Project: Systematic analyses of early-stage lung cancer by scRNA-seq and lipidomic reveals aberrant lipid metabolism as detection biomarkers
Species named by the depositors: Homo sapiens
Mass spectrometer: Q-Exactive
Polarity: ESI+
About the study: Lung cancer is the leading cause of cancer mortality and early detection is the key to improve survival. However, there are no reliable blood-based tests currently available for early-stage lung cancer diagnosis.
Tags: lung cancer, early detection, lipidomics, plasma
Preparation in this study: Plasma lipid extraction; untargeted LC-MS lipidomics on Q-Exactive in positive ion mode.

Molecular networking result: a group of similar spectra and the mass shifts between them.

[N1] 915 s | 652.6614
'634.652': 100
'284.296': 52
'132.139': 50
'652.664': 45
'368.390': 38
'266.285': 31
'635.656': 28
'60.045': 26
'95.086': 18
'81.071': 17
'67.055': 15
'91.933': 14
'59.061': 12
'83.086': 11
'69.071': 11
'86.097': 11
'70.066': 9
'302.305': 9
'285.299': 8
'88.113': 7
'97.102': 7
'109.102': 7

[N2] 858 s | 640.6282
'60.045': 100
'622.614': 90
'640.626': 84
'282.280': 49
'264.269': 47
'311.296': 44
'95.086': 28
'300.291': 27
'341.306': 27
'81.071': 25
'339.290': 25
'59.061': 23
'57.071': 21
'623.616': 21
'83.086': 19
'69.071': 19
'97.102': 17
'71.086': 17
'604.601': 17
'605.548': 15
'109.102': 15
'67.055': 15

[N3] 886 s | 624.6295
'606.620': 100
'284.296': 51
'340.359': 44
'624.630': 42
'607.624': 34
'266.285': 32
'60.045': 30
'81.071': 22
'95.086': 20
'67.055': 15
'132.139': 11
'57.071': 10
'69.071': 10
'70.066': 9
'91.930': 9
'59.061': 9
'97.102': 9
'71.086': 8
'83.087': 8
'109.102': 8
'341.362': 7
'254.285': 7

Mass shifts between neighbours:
N1 = N3 +C2H4 (28.032)
N2 = N3 +O (15.999)

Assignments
N1: C42H86NO3+; most likely C42H85NO3 as [M+H]+. No structure assigned.
N3: Tentative: Cer 40:0;O2 (C40H81NO3, [M+H]+).
N2: Propagated from N3 (+O): C40H81NO4 as [M+H]+. Reads as an extra oxygen (hydroxylated or oxidized form).
